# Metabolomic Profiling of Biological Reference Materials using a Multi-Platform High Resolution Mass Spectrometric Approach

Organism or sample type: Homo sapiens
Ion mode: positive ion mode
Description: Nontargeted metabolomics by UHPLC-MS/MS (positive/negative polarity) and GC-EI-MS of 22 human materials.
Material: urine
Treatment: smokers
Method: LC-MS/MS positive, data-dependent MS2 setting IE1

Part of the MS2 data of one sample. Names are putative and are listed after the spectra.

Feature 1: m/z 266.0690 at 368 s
TRACE: m/z 99.044 127.039 177.022 184.043 197.030 212.037 248.058
MINOR: m/z 85.028 [C4H5O2+] 88.039 [C3H6NO2+] 156.998 199.044 220.064 [C8H14NO4S+ (loss of CH2O2)] 230.048 [C9H12NO4S+ (loss of 2 H2O)] 241.091 243.107 249.043 [C9H13O6S+ (loss of NH3)] 266.069 [C9H16NO6S+ precursor]
DOMINANT: m/z 145.050 [C6H9O4+]
Feature 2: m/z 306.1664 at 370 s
TRACE: m/z 85.109 96.047
MINOR: m/z 60.045 [C2H6NO+] 106.050 [C3H8NO3+] 145.050 [C6H9O4+] 157.061 [C6H9N2O3+] 270.146
MAJOR: m/z 173.128 [C8H17N2O2+] 193.082 [C6H13N2O5+] 201.123 [C9H17N2O3+]
DOMINANT: m/z 86.096 [C5H12N+]
Feature 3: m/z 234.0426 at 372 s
TRACE: m/z 73.078 88.021 88.039 [C3H6NO2+] 91.054 130.050 141.103 154.086 156.102 189.805 216.105
MINOR: m/z 70.029 [C3H4NO+] 71.032 74.024 [C2H4NO2+] 118.086 [C5H12NO2+] 119.090 142.106 187.108 234.043 [C8H12NO5S+ precursor]
MAJOR: m/z 72.081 [C4H10N+] 73.084
DOMINANT: m/z 137.060 [C8H9O2+ (loss of H3NO3S)] 174.112 188.111 217.016 [C8H9O5S+ (loss of NH3)]
Feature 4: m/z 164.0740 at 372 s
MINOR: m/z 76.021 [C2H6NS+ (loss of C4H8O2)] 104.087 105.935 118.967 123.945 125.961 135.946 136.075 153.955
MAJOR: m/z 90.948 107.073
DOMINANT: m/z 55.935 119.016 [C4H7O2S+ (loss of C2H7N)] 122.027 [C3H8NO2S+ (loss of C3H6)] 147.047 [C6H11O2S+ (loss of NH3)] 164.070
Feature 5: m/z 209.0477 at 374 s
TRACE: m/z 62.992 129.044
MINOR: m/z 85.028 [C4H5O2+] 109.029 [C6H5O2+] 181.072 185.928 186.031 191.037 [C7H11O4S+ (loss of H2O)] 203.937
MAJOR: m/z 99.044 [C5H7O2+] 145.049 [C6H9O4+ (loss of CH4OS)]
DOMINANT: m/z 127.039 [C6H7O3+ (loss of CH6O2S)]
Feature 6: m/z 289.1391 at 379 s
TRACE: m/z 86.060 [C4H8NO+] 193.097 [C10H13N2O2+ (loss of C2H8O4)] 205.097 [C11H13N2O2+ (loss of CH8O4)]
MINOR: m/z 136.075 [C8H10NO+] 175.086 [C10H11N2O+] 217.097 [C12H13N2O2+ (loss of H8O4)] 235.107 [C12H15N2O3+ (loss of 3 H2O)] 253.118 [C12H17N2O4+ (loss of 2 H2O)]
MAJOR: m/z 271.129 [C12H19N2O5+ (loss of H2O)]
DOMINANT: m/z 289.139 [C12H21N2O6+ precursor]
Feature 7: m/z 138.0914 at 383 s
TRACE: m/z 67.054 [C5H7+ (loss of C3H5NO)] 69.034 [C4H5O+ (loss of C4H7N)] 81.070 [C6H9+ (loss of C2H3NO)] 82.065 [C5H8N+ (loss of C3H4O)] 82.073 91.113 92.049 [C6H6N+ (loss of C2H6O)] 92.058 94.065 [C6H8N+ (loss of C2H4O)] 95.049 [C6H7O+ (loss of C2H5N)] 95.086 [C7H11+ (loss of HNCO)] 97.028 114.971 120.045 121.029 128.951
MINOR: m/z 96.044 [C5H6NO+ (loss of C3H6)] 96.089 110.060 [C6H8NO+ (loss of C2H4)]
DOMINANT: m/z 138.091 [C8H12NO+ precursor]
Feature 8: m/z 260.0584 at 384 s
TRACE: m/z 84.081 [C5H10N+] 145.065 146.027 214.073
MINOR: m/z 179.094
MAJOR: m/z 151.075 [C9H11O2+] 163.075 [C10H11O2+ (loss of H3NO3S)]
DOMINANT: m/z 180.102 [C10H14NO2+ (loss of SO3)] 260.058 [C10H14NO5S+ precursor]
Feature 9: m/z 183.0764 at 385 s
TRACE: m/z 94.065 105.033 123.055 155.975 165.103 177.956
MINOR: m/z 122.060 [C7H8NO+ (loss of CH3NO2)]
MAJOR: m/z 183.077 [C8H11N2O3+ precursor]
DOMINANT: m/z 137.071 [C7H9N2O+ (loss of CH2O2)] 165.066 [C8H9N2O2+ (loss of H2O)]
Feature 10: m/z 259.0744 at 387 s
MINOR: m/z 100.022 [C4H6NS+]
MAJOR: m/z 213.069 [C9H13N2O2S+ (loss of CH2O2)] 259.074 [C10H15N2O4S+ precursor]
DOMINANT: m/z 146.027 [C5H8NO2S+]
Feature 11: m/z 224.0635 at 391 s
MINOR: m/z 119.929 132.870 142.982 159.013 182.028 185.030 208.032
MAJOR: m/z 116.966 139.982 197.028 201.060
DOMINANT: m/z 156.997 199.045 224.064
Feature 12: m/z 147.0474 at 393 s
TRACE: m/z 69.034 105.037
MINOR: m/z 73.011 [C3H5S+ (loss of C3H6O2)] 101.006 [C4H5OS+ (loss of C2H6O)] 128.951 147.047 [C6H11O2S+ precursor]
MAJOR: m/z 87.044 [C4H7O2+ (loss of C2H4S)] 119.016 [C4H7O2S+ (loss of C2H4)]
DOMINANT: m/z 61.011 [C2H5S+ (loss of C4H6O2)]
Feature 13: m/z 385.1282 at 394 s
MINOR: m/z 88.022 [C3H6NS+] 250.074 [C9H16NO5S+] 385.130 [C14H21N6O5S+ precursor]
DOMINANT: m/z 134.027 [C4H8NO2S+] 136.062 [C5H6N5+ protonated adenine]
Feature 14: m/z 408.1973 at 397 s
TRACE: m/z 64.998 118.086 152.917 187.108 203.211
MINOR: m/z 60.045 [C2H6NO+] 84.044 [C4H6NO+] 138.055 [C7H8NO2+] 144.065 [C6H10NO3+] 159.112 [C7H15N2O2+] 168.065 [C8H10NO3+]
MAJOR: m/z 186.076 [C8H12NO4+] 205.118 [C8H17N2O4+]
DOMINANT: m/z 126.055 [C6H8NO2+] 204.086 [C8H14NO5+]
Feature 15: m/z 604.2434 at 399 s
TRACE: m/z 60.045 [C2H6NO+] 75.044 84.044 [C4H6NO+] 366.140
MINOR: m/z 138.055 [C7H8NO2+] 144.065 [C6H10NO3+] 168.065 [C8H10NO3+]
MAJOR: m/z 126.055 [C6H8NO2+] 186.076 [C8H12NO4+]
DOMINANT: m/z 204.087 [C8H14NO5+]
Feature 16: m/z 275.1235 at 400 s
TRACE: m/z 73.028 84.081 108.044 143.081 [C6H11N2O2+] 144.102 186.113 [C9H16NO3+ (loss of C2H3NO3)] 215.139
MINOR: m/z 257.113 [C11H17N2O5+ (loss of H2O)] 275.124 [C11H19N2O6+ precursor]
DOMINANT: m/z 125.071 [C6H9N2O+]
Feature 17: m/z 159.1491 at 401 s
TRACE: m/z 55.935 57.034 71.049 [C4H7O+ (loss of C4H12N2)] 86.096 [C5H12N+ (loss of C3H7NO)] 99.055 113.107 128.951 131.069 131.118 [C6H15N2O+ (loss of C2H4)] 132.081 135.945 146.961 153.956
MINOR: m/z 85.028 100.076 [C5H10NO+ (loss of C3H9N)] 142.065
MAJOR: m/z 72.081 [C4H10N+ (loss of C4H9NO)] 159.149 [C8H19N2O+ precursor]
DOMINANT: m/z 142.123 [C8H16NO+ (loss of NH3)]
Feature 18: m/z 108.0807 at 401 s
TRACE: m/z 53.039 [C4H5+ (loss of C3H5N)] 71.929 81.057 81.070 [C6H9+ (loss of HCN)] 89.940 92.057 92.079 93.057 [C6H7N+•] 106.073
MINOR: m/z 80.049 [C5H6N+ (loss of C2H4)] 81.045
DOMINANT: m/z 108.081 [C7H10N+ precursor]
Feature 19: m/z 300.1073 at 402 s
TRACE: m/z 202.107
MINOR: m/z 60.081 [C3H10N+] 144.102 [C7H14NO2+] 241.034 [C10H9O7+ (loss of C3H9N)]
DOMINANT: m/z 85.028 [C4H5O2+] 300.107 [C13H18NO7+ precursor]
Feature 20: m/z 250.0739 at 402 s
TRACE: m/z 76.022 83.049 101.005 105.000 115.021 125.042 132.011 133.032 [C5H9O2S+] 134.027 146.027 174.022 186.023 204.032 204.051 222.018 233.047
MINOR: m/z 186.058 [C8H12NO2S+ (loss of CH2O2 + H2O)] 214.053 [C9H12NO3S+ (loss of 2 H2O)] 232.064 [C9H14NO4S+ (loss of H2O)]
MAJOR: m/z 129.055 [C6H9O3+] 161.027 [C6H9O3S+ (loss of C3H7NO2)] 250.074 [C9H16NO5S+ precursor]
DOMINANT: m/z 111.044 [C6H7O2+] 122.027 [C3H8NO2S+]
Feature 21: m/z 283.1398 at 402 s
TRACE: m/z 70.065 [C4H8N+] 92.080 95.060 [C5H7N2+] 97.028 [C5H5O2+] 112.076 114.055 [C5H8NO2+] 116.071 [C5H10NO2+] 126.067 [C5H8N3O+] 127.087 [C6H11N2O+] 137.071 [C7H9N2O+] 169.061 [C7H9N2O3+] 178.097 224.103 [C10H14N3O3+ (loss of C2H5NO)] 237.134 [C11H17N4O2+ (loss of CH2O2)] 241.129 [C10H17N4O3+ (loss of C2H2O)] 251.114 [C11H15N4O3+ (loss of CH4O)] 265.083
MINOR: m/z 125.023 [C6H5O3+] 158.081 221.140 [C11H17N4O+ (loss of CH2O3)] 223.119 [C10H15N4O2+ (loss of C2H4O2)] 237.098 [C10H13N4O3+ (loss of C2H6O)] 255.145 [C11H19N4O3+ (loss of CO)] 265.130 [C12H17N4O3+ (loss of H2O)]
MAJOR: m/z 110.071 [C5H8N3+] 156.077 [C6H10N3O2+]
DOMINANT: m/z 170.092 [C7H12N3O2+] 283.140 [C12H19N4O4+ precursor]
Feature 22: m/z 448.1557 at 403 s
TRACE: m/z 98.060 [C5H8NO+] 113.034 127.039 448.160 [C17H26N3O11+ precursor]
MINOR: m/z 84.044 [C4H6NO+]
MAJOR: m/z 144.066 [C6H10NO3+] 168.065 [C8H10NO3+]
DOMINANT: m/z 126.055 [C6H8NO2+] 138.055 [C7H8NO2+] 186.076 [C8H12NO4+] 204.087 [C8H14NO5+]

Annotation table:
1 (266.0690): Ion C9H16NO6S+, likely [M+H]+ of C9H15NO6S; structure open. Class: Carboxylic acids and derivatives.
Chance of each structure for C9H15NO6S [M+H]+: NC(CSC(CCC(=O)O)CC(=O)O)C(=O)O (in silico), p=0.12 | NC(CSCC(CCC(=O)O)C(=O)O)C(=O)O (in silico), p=0.03 | something else, p=0.85
2 (306.1664): Ion C12H24N3O6+, likely [M+H]+ of C12H23N3O6; structure open. Class: Polypeptides. (p = 0.96).
Chance of each structure for C12H23N3O6 [M+H]+: Leu-Ser-Ser, CC(C)CC(N)C(=O)NC(CO)C(=O)NC(CO)C(=O)O, p=0.39 | Ile-Ser-Ser, CCC(C)C(N)C(=O)NC(CO)C(=O)NC(CO)C(=O)O, p=0.08 | something else, p=0.53
3 (234.0426): Ion C8H12NO5S+, likely [M+H]+ of C8H11NO5S; structure open. Class: Organic sulfuric acids and derivatives.
4 (164.0740): The ion is C6H14NO2S+. Class: Carboxylic acids and derivatives.
5 (209.0477): Ion formula probably C7H13O5S+.
6 (289.1391): Ion C12H21N2O6+, likely [M+H]+ of C12H20N2O6; structure open. Class: Diazines. (p = 0.96).
Chance of each structure for C12H20N2O6 [M+H]+: 4-[6-(2,3,4-trihydroxybutyl)pyrazin-2-yl]butane-1,2,3-triol, OCC(O)C(O)Cc1cncc(CC(O)C(O)CO)n1, p=0.13 | 1-[5-(3,4-dihydroxybutyl)pyrazin-2-yl]butane-1,2,3,4-tetrol, OCC(O)CCc1cnc(C(O)C(O)C(O)CO)cn1, p=0.09 | 4-[5-(2,3,4-trihydroxybutyl)pyrazin-2-yl]butane-1,2,3-triol, OCC(O)C(O)Cc1cnc(CC(O)C(O)CO)cn1 (in silico), p=0.06 | 1-[5-(4,4-dihydroxybutyl)pyrazin-2-yl]butane-1,2,3,4-tetrol, OCC(O)C(O)C(O)c1cnc(CCCC(O)O)cn1, p=0.03 | something else, p=0.69
7 (138.0914): The ion is C8H12NO+. (p = 0.94)
8 (260.0584): Ion C10H14NO5S+, likely [M+H]+ of C10H13NO5S; structure open.
Chance of each structure for C10H13NO5S [M+H]+: CC1NCCc2cc(OS(=O)(=O)O)c(O)cc21 (in silico), p=0.09 | CC1NCCc2cc(O)c(OS(=O)(=O)O)cc21 (in silico), p=0.07 | something else, p=0.84
9 (183.0764): Ion C8H11N2O3+, likely [M+H]+ of C8H10N2O3; structure open. (p = 0.92)
10 (259.0744): Ion formula probably C10H15N2O4S+. (p = 0.78)
11 (224.0635): Unassigned.
12 (147.0474): Ion formula probably C6H11O2S+. (p = 0.90)
13 (385.1282): S-adenosylhomocysteine, C14H20N6O5S, [M+H]+, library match (level 2). SMILES Nc1ncnc2c1ncn2C1OC(CSCCC(N)C(=O)O)C(O)C1O. (5-deoxyribonucleosides)
14 (408.1973): Ion C16H30N3O9+, likely [M+H]+ of C16H29N3O9; structure open. Class: Organooxygen compounds.
Chance of each structure for C16H29N3O9 [M+H]+: CC(=O)NC1C(OCC(N)C(=O)NC(C(=O)O)C(C)C)OC(CO)C(O)C1O (in silico), p=0.20 | something else, p=0.80
15 (604.2434): Ion C23H42NO17+, likely [M+H]+ of C23H41NO17; structure open. Class: Organooxygen compounds.
16 (275.1235): Ion C11H19N2O6+, likely [M+H]+ of C11H18N2O6; structure open. (p = 0.97)
17 (159.1491): Ion C8H19N2O+, likely [M+H]+ of C8H18N2O; structure open. Class: Carboximidic acids and derivatives.
Chance of each structure for C8H18N2O [M+H]+: CCC=C(O)NCCCCN (in silico), p=0.12 | something else, p=0.88
18 (108.0807): Ion C7H10N+, likely [M+H]+ of C7H9N; structure open.
Chance of each structure for C7H9N [M+H]+: 3-ethylpyridine, CCc1cccnc1, p=0.44 | something else, p=0.56
19 (300.1073): The ion is C13H18NO7+. Class: Furans. (p = 1.00)
20 (250.0739): Ion C9H16NO5S+, likely [M+H]+ of C9H15NO5S; structure open. Class: Carboxylic acids and derivatives.
Chance of each structure for C9H15NO5S [M+H]+: CCC(=O)CC(SCC(N)C(=O)O)C(=O)O (in silico), p=0.12 | something else, p=0.88
21 (283.1398): Ion C12H19N4O4+, likely [M+H]+ of C12H18N4O4; structure open. Class: Peptidomimetics.
22 (448.1557): Ion C17H26N3O11+, likely [M+H]+ of C17H25N3O11; structure open. Class: Organooxygen compounds. (p = 0.91).
Chance of each structure for C17H25N3O11 [M+H]+: CC(=O)NC1C(OCC2OC(n3ccc(=O)[nH]c3=O)C(O)C2O)OC(CO)C(O)C1O (in silico), p=0.06 | CC(=O)NC1C(OC2C(CO)OC(n3ccc(=O)[nH]c3=O)C2O)OC(CO)C(O)C1O (in silico), p=0.05 | something else, p=0.89
